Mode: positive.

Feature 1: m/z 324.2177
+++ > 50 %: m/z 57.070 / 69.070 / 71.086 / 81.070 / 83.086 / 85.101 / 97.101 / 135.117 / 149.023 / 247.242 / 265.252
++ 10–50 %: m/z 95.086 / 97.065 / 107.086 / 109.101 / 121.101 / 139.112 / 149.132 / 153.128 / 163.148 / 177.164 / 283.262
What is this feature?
C18H30NO4+; most likely C18H26O4 as [M+NH4]+. No structure assigned. RT = 567 s.
Peak formulas, by exact mass: 177.164 C13H21+ | 163.148 C12H19+ | 153.128 C10H17O+ | 149.132 C11H17+ | 149.023 C8H5O3+ | 139.112 C9H15O+ | 135.117 C10H15+ | 121.101 C9H13+ | 109.101 C8H13+ | 107.086 C8H11+ | 97.101 C7H13+ | 97.065 C6H9O+ | 95.086 C7H11+ | 85.101 C6H13+ | 83.086 C6H11+ | 81.070 C6H9+ | 71.086 C5H11+ | 69.070 C5H9+ | 57.070 C4H9+

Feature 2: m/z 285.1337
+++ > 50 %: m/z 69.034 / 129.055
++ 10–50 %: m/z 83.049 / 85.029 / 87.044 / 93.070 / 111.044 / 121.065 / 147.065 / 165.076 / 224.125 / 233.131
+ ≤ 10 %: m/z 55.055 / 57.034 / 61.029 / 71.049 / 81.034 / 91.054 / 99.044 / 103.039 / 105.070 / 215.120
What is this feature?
C14H21O6+; most likely C14H20O6 as [M+H]+. No structure assigned. RT = 428 s.
Peak formulas, by exact mass: 165.076 C6H13O5+ | 147.065 C6H11O4+ | 129.055 C6H9O3+ | 121.065 C8H9O+ | 111.044 C6H7O2+ | 105.070 C8H9+ | 103.039 C4H7O3+ | 99.044 C5H7O2+ | 93.070 C7H9+ | 87.044 C4H7O2+ | 85.029 C4H5O2+ | 83.049 C5H7O+ | 81.034 C5H5O+ | 71.049 C4H7O+ | 69.034 C4H5O+ | 61.029 C2H5O2+ | 57.034 C3H5O+ | 55.055 C4H7+
Structure candidates for C14H20O6 [M+H]+, most likely first: Cc1ccc(C2OCC(O)C(C(O)C(O)CO)O2)cc1 (0.11) | Cc1ccc(C2OC(CO)C(O)C(C(O)CO)O2)cc1 (0.09) | OCC(O)C1OCc2ccccc2COC1C(O)CO (0.06) | something else (0.74)

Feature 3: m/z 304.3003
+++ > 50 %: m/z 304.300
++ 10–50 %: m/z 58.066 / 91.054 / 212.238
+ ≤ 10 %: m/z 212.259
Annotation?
Benzododecinium, CCCCCCCCCCCC[N+](C)(C)Cc1ccccc1 or a close isomer (C21H38N, [M]+). Class: Benzene and substituted derivatives. RT = 459 s.
Peak formulas, by exact mass: 304.300 C21H38N+ precursor | 212.238 C14H30N+ loss of C7H8 | 91.054 C7H7+ | 58.066 C3H8N+
Structure candidates for C21H38N [M]+, most likely first: Benzododecinium, CCCCCCCCCCCC[N+](C)(C)Cc1ccccc1 (0.97) | something else (0.03)

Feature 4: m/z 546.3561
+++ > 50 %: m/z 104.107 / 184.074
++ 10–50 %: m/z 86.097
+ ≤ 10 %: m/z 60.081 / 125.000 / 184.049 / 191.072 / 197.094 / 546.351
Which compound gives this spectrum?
LPC 20:3, C28H52NO7P, [M+H]+; lysophosphatidylcholine by its class-specific fragments. RT = 534 s.
Peak formulas, by exact mass: 546.351 C28H53NO7P+ precursor | 184.074 C5H15NO4P+ | 125.000 C2H6O4P+ | 104.107 C5H14NO+ | 86.097 C5H12N+ | 60.081 C3H10N+

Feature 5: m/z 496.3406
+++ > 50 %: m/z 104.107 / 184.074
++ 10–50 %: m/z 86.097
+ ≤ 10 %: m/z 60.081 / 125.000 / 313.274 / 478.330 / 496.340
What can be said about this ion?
[M+H]+ of LPC 16:0, C24H50NO7P (rule-based lipid annotation). RT = 533 s.
Peak formulas, by exact mass: 496.340 C24H51NO7P+ precursor | 184.074 C5H15NO4P+ | 125.000 C2H6O4P+ | 104.107 C5H14NO+ | 86.097 C5H12N+ | 60.081 C3H10N+

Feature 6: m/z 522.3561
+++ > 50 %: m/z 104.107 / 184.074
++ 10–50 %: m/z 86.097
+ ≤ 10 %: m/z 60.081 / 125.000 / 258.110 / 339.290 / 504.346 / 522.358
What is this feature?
Lipid: LPC 18:1 (C26H52NO7P, [M+H]+). RT = 544 s.
Peak formulas, by exact mass: 522.358 C26H53NO7P+ precursor | 184.074 C5H15NO4P+ | 125.000 C2H6O4P+ | 104.107 C5H14NO+ | 86.097 C5H12N+ | 60.081 C3H10N+

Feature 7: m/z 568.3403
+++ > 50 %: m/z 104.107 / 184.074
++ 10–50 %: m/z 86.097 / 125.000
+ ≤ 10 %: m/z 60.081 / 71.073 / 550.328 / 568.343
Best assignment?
LPC 22:6, C30H50NO7P, [M+H]+; lysophosphatidylcholine by its class-specific fragments. The chain is known only by its carbons and double bonds. RT = 522 s.
Peak formulas, by exact mass: 568.343 C30H51NO7P+ precursor | 184.074 C5H15NO4P+ | 125.000 C2H6O4P+ | 104.107 C5H14NO+ | 86.097 C5H12N+ | 60.081 C3H10N+

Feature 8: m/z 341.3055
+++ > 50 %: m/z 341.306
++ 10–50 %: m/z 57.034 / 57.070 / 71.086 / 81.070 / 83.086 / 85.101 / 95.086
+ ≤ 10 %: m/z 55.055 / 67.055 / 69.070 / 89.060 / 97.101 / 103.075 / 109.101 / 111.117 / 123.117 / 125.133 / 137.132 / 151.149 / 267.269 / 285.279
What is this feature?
Ion formula C21H41O3+; adduct and structure open. Class: Glycerolipids. RT = 622 s.
Peak formulas, by exact mass: 341.306 C21H41O3+ precursor | 285.279 C18H37O2+ loss of C3H4O | 267.269 C18H35O+ loss of C3H6O2 | 137.132 C10H17+ | 123.117 C9H15+ | 111.117 C8H15+ | 109.101 C8H13+ | 97.101 C7H13+ | 95.086 C7H11+ | 85.101 C6H13+ | 83.086 C6H11+ | 81.070 C6H9+ | 71.086 C5H11+ | 69.070 C5H9+ | 67.055 C5H7+ | 57.070 C4H9+ | 57.034 C3H5O+ | 55.055 C4H7+

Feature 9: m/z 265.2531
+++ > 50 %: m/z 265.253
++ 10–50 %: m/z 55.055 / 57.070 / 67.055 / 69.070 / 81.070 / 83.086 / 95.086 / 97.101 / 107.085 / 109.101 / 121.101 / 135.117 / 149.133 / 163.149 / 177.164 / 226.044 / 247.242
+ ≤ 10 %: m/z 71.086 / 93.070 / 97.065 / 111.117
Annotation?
Ion formula C18H33O+; adduct and structure open. Class: Fatty Acyls. RT = 568 s.
Peak formulas, by exact mass: 265.253 C18H33O+ precursor | 247.242 C18H31+ loss of H2O | 177.164 C13H21+ loss of C5H12O | 163.149 C12H19+ | 149.133 C11H17+ | 135.117 C10H15+ | 121.101 C9H13+ | 111.117 C8H15+ | 109.101 C8H13+ | 107.085 C8H11+ | 97.101 C7H13+ | 97.065 C6H9O+ | 95.086 C7H11+ | 93.070 C7H9+ | 83.086 C6H11+ | 81.070 C6H9+ | 71.086 C5H11+ | 69.070 C5H9+ | 67.055 C5H7+ | 57.070 C4H9+ | 55.055 C4H7+

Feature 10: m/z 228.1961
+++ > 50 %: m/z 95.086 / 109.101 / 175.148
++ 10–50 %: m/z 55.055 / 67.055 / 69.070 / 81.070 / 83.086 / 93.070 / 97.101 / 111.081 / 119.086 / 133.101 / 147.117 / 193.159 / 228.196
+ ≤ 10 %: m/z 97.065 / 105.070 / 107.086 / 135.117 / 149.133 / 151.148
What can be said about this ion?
Ion formula C13H26NO2+; adduct and structure open. Class: Fatty Acyls. RT = 617 s.
Peak formulas, by exact mass: 228.196 C13H26NO2+ precursor | 193.159 C13H21O+ loss of H2O + NH3 | 175.148 C13H19+ loss of 2 H2O + NH3 | 151.148 C11H19+ loss of C2H7NO2 | 149.133 C11H17+ loss of C2H9NO2 | 147.117 C11H15+ loss of C2H11NO2 | 135.117 C10H15+ loss of C3H11NO2 | 133.101 C10H13+ loss of C3H13NO2 | 119.086 C9H11+ | 111.081 C7H11O+ | 109.101 C8H13+ | 107.086 C8H11+ | 105.070 C8H9+ | 97.101 C7H13+ | 97.065 C6H9O+ | 95.086 C7H11+ | 93.070 C7H9+ | 83.086 C6H11+ | 81.070 C6H9+ | 69.070 C5H9+ | 67.055 C5H7+ | 55.055 C4H7+

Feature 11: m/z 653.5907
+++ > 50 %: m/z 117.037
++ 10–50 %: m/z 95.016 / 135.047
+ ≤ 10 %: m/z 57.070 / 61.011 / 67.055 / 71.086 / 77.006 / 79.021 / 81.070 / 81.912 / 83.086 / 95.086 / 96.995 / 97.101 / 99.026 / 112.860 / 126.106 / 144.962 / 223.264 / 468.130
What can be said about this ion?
Best formula C41H80O3S as [M+H]+; not identified further. RT = 624 s.
Peak formulas, by exact mass: 135.047 C5H11O2S+ | 117.037 C5H9OS+ | 99.026 C5H7S+ | 96.995 CH5O3S+ | 95.016 C2H7O2S+ | 81.070 C6H9+ | 77.006 C2H5OS+ | 71.086 C5H11+ | 57.070 C4H9+

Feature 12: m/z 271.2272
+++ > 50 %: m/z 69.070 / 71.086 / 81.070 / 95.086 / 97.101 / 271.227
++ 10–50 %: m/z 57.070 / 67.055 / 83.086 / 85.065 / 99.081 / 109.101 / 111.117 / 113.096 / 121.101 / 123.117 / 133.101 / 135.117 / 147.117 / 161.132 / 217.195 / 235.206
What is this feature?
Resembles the [M+H]+ spectrum of FA 16:1 (m/z 255.2319); the precursor differs by +O. Likely C16H30O3, observed as [M+H]+. Most simply an extra oxygen (hydroxylated or oxidized form), position undetermined. The link is tentative. RT = 547 s.
Peak formulas, by exact mass: 271.227 C16H31O3+ precursor | 235.206 C16H27O+ loss of 2 H2O | 135.117 C10H15+ | 123.117 C9H15+ | 121.101 C9H13+ | 113.096 C7H13O+ | 111.117 C8H15+ | 109.101 C8H13+ | 99.081 C6H11O+ | 97.101 C7H13+ | 95.086 C7H11+ | 85.065 C5H9O+ | 83.086 C6H11+ | 81.070 C6H9+ | 71.086 C5H11+ | 69.070 C5H9+ | 67.055 C5H7+ | 57.070 C4H9+

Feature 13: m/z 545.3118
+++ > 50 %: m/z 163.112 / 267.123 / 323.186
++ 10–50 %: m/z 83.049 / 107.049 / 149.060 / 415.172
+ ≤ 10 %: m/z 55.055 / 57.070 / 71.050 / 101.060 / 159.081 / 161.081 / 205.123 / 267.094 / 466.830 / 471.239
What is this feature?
Ion formula C31H45O8+; adduct and structure open. Class: Benzene and substituted derivatives. RT = 608 s.
Peak formulas, by exact mass: 323.186 C18H27O5+ | 267.123 C14H19O5+ | 163.112 C11H15O+ | 161.081 C7H13O4+ | 159.081 C11H11O+ | 149.060 C9H9O2+ | 107.049 C7H7O+ | 101.060 C5H9O2+ | 83.049 C5H7O+ | 71.050 C4H7O+

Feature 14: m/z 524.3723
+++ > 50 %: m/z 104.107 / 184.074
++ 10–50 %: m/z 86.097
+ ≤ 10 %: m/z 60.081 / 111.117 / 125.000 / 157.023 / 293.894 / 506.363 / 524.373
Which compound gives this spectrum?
LPC 18:0, C26H54NO7P, [M+H]+; lysophosphatidylcholine by its class-specific fragments. RT = 561 s.
Peak formulas, by exact mass: 524.373 C26H55NO7P+ precursor | 184.074 C5H15NO4P+ | 125.000 C2H6O4P+ | 104.107 C5H14NO+ | 86.097 C5H12N+ | 60.081 C3H10N+

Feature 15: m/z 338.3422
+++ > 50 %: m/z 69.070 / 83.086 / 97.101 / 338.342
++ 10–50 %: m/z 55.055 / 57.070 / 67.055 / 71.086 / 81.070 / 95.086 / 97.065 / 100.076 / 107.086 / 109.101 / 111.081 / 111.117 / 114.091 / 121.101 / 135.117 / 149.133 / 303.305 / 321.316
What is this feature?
Ion formula C22H44NO+; adduct and structure open. Class: Fatty Acyls. Possibly formed in the source. RT = 644 s.
Peak formulas, by exact mass: 338.342 C22H44NO+ precursor | 321.316 C22H41O+ loss of NH3 | 303.305 C22H39+ loss of H2O + NH3 | 149.133 C11H17+ | 135.117 C10H15+ | 121.101 C9H13+ | 114.091 C6H12NO+ | 111.117 C8H15+ | 111.081 C7H11O+ | 109.101 C8H13+ | 107.086 C8H11+ | 100.076 C5H10NO+ | 97.101 C7H13+ | 97.065 C6H9O+ | 95.086 C7H11+ | 83.086 C6H11+ | 81.070 C6H9+ | 71.086 C5H11+ | 69.070 C5H9+ | 67.055 C5H7+ | 57.070 C4H9+ | 55.055 C4H7+

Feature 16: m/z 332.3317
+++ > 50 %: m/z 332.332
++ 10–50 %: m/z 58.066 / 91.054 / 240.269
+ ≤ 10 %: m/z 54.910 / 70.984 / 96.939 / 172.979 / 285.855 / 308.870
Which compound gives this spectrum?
Ion formula C23H42N+; adduct and structure open. Class: Benzene and substituted derivatives. RT = 504 s.
Peak formulas, by exact mass: 332.332 C23H42N+ precursor | 240.269 C16H34N+ loss of C7H8 | 91.054 C7H7+ | 58.066 C3H8N+

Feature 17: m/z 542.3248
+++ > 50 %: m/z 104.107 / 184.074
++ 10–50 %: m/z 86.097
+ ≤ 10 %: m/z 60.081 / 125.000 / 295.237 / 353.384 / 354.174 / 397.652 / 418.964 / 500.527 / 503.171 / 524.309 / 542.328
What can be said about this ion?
[M+H]+ of LPC 20:5, C28H48NO7P (rule-based lipid annotation). RT = 494 s.
Peak formulas, by exact mass: 542.328 C28H49NO7P+ precursor | 184.074 C5H15NO4P+ | 125.000 C2H6O4P+ | 104.107 C5H14NO+ | 86.097 C5H12N+ | 60.081 C3H10N+

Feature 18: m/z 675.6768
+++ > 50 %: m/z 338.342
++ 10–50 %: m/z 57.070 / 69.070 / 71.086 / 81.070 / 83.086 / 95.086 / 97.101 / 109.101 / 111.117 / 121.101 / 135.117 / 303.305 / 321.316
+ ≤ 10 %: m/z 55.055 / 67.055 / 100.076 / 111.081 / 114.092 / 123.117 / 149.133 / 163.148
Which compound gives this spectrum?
Ion formula C44H87N2O2+; adduct and structure open. Class: Fatty Acyls. RT = 641 s.
Peak formulas, by exact mass: 338.342 C22H44NO+ | 321.316 C22H41O+ | 303.305 C22H39+ | 163.148 C12H19+ | 149.133 C11H17+ | 135.117 C10H15+ | 123.117 C9H15+ | 121.101 C9H13+ | 114.092 C6H12NO+ | 111.117 C8H15+ | 111.081 C7H11O+ | 109.101 C8H13+ | 100.076 C5H10NO+ | 97.101 C7H13+ | 95.086 C7H11+ | 83.086 C6H11+ | 81.070 C6H9+ | 71.086 C5H11+ | 69.070 C5H9+ | 67.055 C5H7+ | 57.070 C4H9+ | 55.055 C4H7+

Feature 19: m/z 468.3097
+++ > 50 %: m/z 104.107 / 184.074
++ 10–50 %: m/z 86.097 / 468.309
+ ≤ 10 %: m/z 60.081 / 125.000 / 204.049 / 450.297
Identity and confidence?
Fragments are those of a lysophosphatidylcholine. Mass fits LPC 14:0, C22H46NO7P, as [M+H]+. RT = 482 s.
Peak formulas, by exact mass: 468.309 C22H47NO7P+ precursor | 184.074 C5H15NO4P+ | 125.000 C2H6O4P+ | 104.107 C5H14NO+ | 86.097 C5H12N+ | 60.081 C3H10N+

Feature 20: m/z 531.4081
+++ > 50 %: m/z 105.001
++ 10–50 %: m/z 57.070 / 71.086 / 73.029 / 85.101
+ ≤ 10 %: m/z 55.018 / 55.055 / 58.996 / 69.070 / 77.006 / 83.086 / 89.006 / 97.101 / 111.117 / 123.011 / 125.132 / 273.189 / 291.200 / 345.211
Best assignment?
C30H58O5S, [M+H]+: CCCCCCCCCCCCOC(=O)CCSCCC(=O)OCCCCCCC(O)CCCCC or an isomer (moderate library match). The spectrum does not place double bonds or branches. Belongs to Organic acids and derivatives / Carboxylic acids and derivatives. RT = 668 s.
Peak formulas, by exact mass: 291.200 C15H31O3S+ | 273.189 C15H29O2S+ | 125.132 C9H17+ | 123.011 C3H7O3S+ | 111.117 C8H15+ | 105.001 C3H5O2S+ | 97.101 C7H13+ | 89.006 C3H5OS+ | 85.101 C6H13+ | 83.086 C6H11+ | 77.006 C2H5OS+ | 73.029 C3H5O2+ | 71.086 C5H11+

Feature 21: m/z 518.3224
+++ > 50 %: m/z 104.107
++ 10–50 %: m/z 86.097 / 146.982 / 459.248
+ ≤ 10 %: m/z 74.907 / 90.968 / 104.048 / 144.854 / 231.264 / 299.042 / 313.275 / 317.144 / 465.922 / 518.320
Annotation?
Lipid LPC 16:0 (C24H50NO7P, [M+Na]+), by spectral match. The spectrum gives chain length, not branching or attachment site. Compound class: lysophosphatidylcholine. RT = 530 s.
Peak formulas, by exact mass: 518.320 C24H50NNaO7P+ precursor | 459.248 C21H41NaO7P+ loss of C3H9N | 313.275 C19H37O3+ | 146.982 C2H5NaO4P+ | 104.107 C5H14NO+ | 86.097 C5H12N+

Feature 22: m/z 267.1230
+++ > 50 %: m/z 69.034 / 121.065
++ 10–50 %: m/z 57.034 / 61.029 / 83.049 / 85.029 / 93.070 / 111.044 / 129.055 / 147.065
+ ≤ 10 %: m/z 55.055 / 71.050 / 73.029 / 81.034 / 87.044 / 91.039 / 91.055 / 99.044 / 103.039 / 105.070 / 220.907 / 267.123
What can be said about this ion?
Ion formula C14H19O5+; adduct and structure open. RT = 426 s.
Peak formulas, by exact mass: 267.123 C14H19O5+ precursor | 147.065 C6H11O4+ | 129.055 C6H9O3+ | 121.065 C8H9O+ | 111.044 C6H7O2+ | 105.070 C8H9+ | 99.044 C5H7O2+ | 93.070 C7H9+ | 91.039 C3H7O3+ | 85.029 C4H5O2+ | 83.049 C5H7O+ | 81.034 C5H5O+ | 69.034 C4H5O+ | 61.029 C2H5O2+ | 57.034 C3H5O+
Structure candidates for C14H20O6 [M+H-H2O]+, most likely first: Cc1ccc(C2OC(CO)C(O)C(C(O)CO)O2)cc1 (0.06) | Cc1ccc(C2OCC(O)C(C(O)C(O)CO)O2)cc1 (0.06) | something else (0.88)

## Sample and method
Source: Mus musculus
Acquired on: Q Exactive
Study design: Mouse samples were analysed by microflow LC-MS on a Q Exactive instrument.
Preparation in this study: Microflow LC on a Q Exactive.
Method: microflow LC, Q Exactive
Project: 07192021 samples QE data
